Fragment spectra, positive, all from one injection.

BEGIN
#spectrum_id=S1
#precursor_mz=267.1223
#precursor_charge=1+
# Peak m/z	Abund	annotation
128.062	2
129.070	5	C10H9+
131.086	8	C10H11+
133.065	2
141.070	2
143.086	2
144.057	2
145.065	2
157.065	4
159.080	19	C11H11O+
161.096	5	C11H13O+
169.076	1
170.072	1
171.080	3
173.060	2
187.075	16	C12H11O2+
188.079	1
189.091	9	C12H13O2+
199.075	2
204.078	8
205.084	1
216.078	3
219.102	4
221.117	4
231.102	6	C14H15O3+
249.112	100	C14H17O4+
250.115	6
267.122	4	precursor
END
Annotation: Ion C14H19O5+, likely [M+H]+ of C14H18O5; structure open. Estimated probability 0.94. RT = 178 s

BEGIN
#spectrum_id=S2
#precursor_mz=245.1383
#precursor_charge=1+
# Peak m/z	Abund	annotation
55.055	22	C4H7+
57.034	17	C3H5O+
67.055	12	C5H7+
69.034	6	C4H5O+
69.070	4	C5H9+
79.055	6	C6H7+
81.070	7	C6H9+
83.086	27	C6H11+
91.055	8
92.058	4
93.070	5	C7H9+
97.102	82	C7H13+
98.105	4
105.034	6
106.037	6
107.086	21	C8H11+
109.101	4	C8H13+
111.080	3	C7H11O+
117.070	3
125.096	100	C8H13O+
126.099	4
135.080	9	C9H11O+
143.107	6
153.091	7	C9H13O2+
171.102	15	C9H15O3+
189.112	78	C9H17O4+
190.115	5
245.138	56	precursor
END
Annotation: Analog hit: Diethyl 2-methyl-3-oxosuccinate | CCOC(=O)C(=O)C(C)C(=O)OCC | [M+H]+ | delta +42.0470 | +C3H6. Formula C12H20O5, [M+H]+. Treat the relationship as a lead only. RT = 181 s

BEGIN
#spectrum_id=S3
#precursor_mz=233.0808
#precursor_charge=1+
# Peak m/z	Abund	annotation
128.062	6
129.070	44	C10H9+
131.086	10	C10H11+
145.065	5	C10H9O+
146.072	5
155.049	9	C11H7O+
157.065	23	C11H9O+
158.073	16	C11H10O+•
159.080	3
160.052	4
161.060	3
161.096	6	C11H13O+
172.052	5
173.060	6	C11H9O2+
174.067	100	C11H10O2+•
175.075	26	C11H11O2+
183.044	5	C12H7O2+
187.075	87	C12H11O2+
188.079	6
189.091	100	C12H13O2+
190.094	6
201.055	7	C12H9O3+
203.070	5	C12H11O3+
205.050	15	C11H9O4+
205.086	4	C12H13O3+
215.070	53	C13H11O3+
216.074	3
233.081	88	precursor
END
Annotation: Ion C13H13O4+, likely [M+H]+ of C13H12O4; structure open. Estimated probability 0.94. RT = 181 s

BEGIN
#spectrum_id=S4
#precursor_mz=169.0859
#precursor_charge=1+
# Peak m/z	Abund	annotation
55.019	4	C3H3O+
56.966	3
65.039	9	C5H5+
67.055	4	C5H7+
69.034	3	C4H5O+
79.055	7	C6H7+
81.070	11	C6H9+
93.034	5	C6H5O+
95.086	19	C7H11+
97.065	34	C6H9O+
105.070	9	C8H9+
107.086	4	C8H11+
109.065	9	C7H9O+
110.037	3
111.044	41	C6H7O2+
113.060	14	C6H9O2+
122.104	3
123.081	70	C8H11O+
123.117	4
124.084	4
125.060	71	C7H9O2+
133.065	3
141.055	5	C7H9O3+
143.070	23	C7H11O3+
151.039	6
151.075	18	C9H11O2+
155.034	3
169.086	100	precursor
END
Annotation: Composition C9H13O3+; not identified further. Estimated probability 0.99. RT = 180 s

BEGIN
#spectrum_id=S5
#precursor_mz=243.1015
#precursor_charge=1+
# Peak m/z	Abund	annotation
91.055	66	C7H7+
92.058	3
95.050	3
105.034	100	C7H5O+
106.037	3
137.060	23	C8H9O2+
141.054	2
141.091	2
151.039	13	C8H7O3+
197.096	1
225.091	2
243.101	28	precursor
END
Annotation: Composition C15H15O3+; not identified further. Estimated probability 1.00. RT = 183 s

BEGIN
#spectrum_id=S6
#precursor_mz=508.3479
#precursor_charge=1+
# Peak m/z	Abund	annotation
57.034	1
69.034	3	C4H5O+
73.029	1
81.034	1
81.071	1
84.081	3	C5H10N+
85.029	8	C4H5O2+
87.044	2	C4H7O2+
91.039	1
96.081	3	C6H10N+
97.029	3	C5H5O2+
99.044	1
108.081	1
109.029	1
114.092	18	C6H12NO+
127.039	3	C6H7O3+
145.050	1
292.263	8
310.274	11	C19H36NO2+
328.284	24	C19H38NO3+
329.288	2
344.279	1
346.295	50	C19H40NO4+
347.299	4
472.327	1
490.337	16
491.343	2
508.348	100	precursor
END
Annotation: Ion C25H50NO9+, likely [M+H]+ of C25H49NO9; structure open. Estimated probability 0.89. RT = 179 s

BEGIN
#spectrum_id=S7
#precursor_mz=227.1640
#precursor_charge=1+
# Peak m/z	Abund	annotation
55.055	17	C4H7+
67.055	19	C5H7+
69.034	16	C4H5O+
69.070	7	C5H9+
71.050	11	C4H7O+
79.055	13	C6H7+
81.070	13	C6H9+
83.086	10	C6H11+
85.065	7	C5H9O+
93.070	12	C7H9+
95.086	12	C7H11+
97.102	47	C7H13+
99.081	22	C6H11O+
107.086	23	C8H11+
109.102	46	C8H13+
121.101	10	C9H13+
123.081	23	C8H11O+
125.096	100	C8H13O+
127.075	8	C7H11O2+
127.112	9	C8H15O+
133.101	8	C10H13+
135.081	14
151.112	41	C10H15O+
169.122	8	C10H17O2+
171.102	9	C9H15O3+
189.112	32
191.143	10	C13H19O+
209.154	28	C13H21O2+
END
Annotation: Composition C13H23O3+; not identified further. Estimated probability 1.00. RT = 179 s

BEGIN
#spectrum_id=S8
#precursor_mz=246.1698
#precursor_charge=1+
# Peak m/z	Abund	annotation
55.055	29	C4H7+
57.034	20	C3H5O+
67.055	12	C5H7+
69.034	12	C4H5O+
69.070	6	C5H9+
79.055	8	C6H7+
81.070	6	C6H9+
83.086	31	C6H11+
93.070	7	C7H9+
97.102	95	C7H13+
98.105	13
107.050	5	C7H7O+
107.086	30	C8H11+
108.089	4
109.102	5	C8H13+
111.081	4	C7H11O+
125.096	100	C8H13O+
126.100	25
135.081	11	C9H11O+
137.059	5
153.091	6	C9H13O2+
171.101	11	C9H15O3+
189.112	63	C9H17O4+
190.116	20
201.127	6
202.056	7
205.121	5
229.122	5
END
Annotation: Ion C12H24NO4+, likely [M+NH4]+ of C12H20O4; structure open. Estimated probability 0.97. RT = 186 s.
Possible structures for C12H20O4 [M+NH4]+ (probability): 0.20 2-methyl-1,4-dioxacyclotridecane-5,13-dione, CC1COC(=O)CCCCCCCC(=O)O1 | 0.10 1,5-dioxacyclotetradecane-6,14-dione, O=C1CCCCCCCC(=O)OCCCO1 | 0.70 something else

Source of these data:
MS platform: Q Exactive
Run type: blank
Method: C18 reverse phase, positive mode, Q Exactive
Data set: ONR Primary - Stool and Plasma
Keywords: ONR, GNPS, Metabolomics, Rat, Feces, Blood
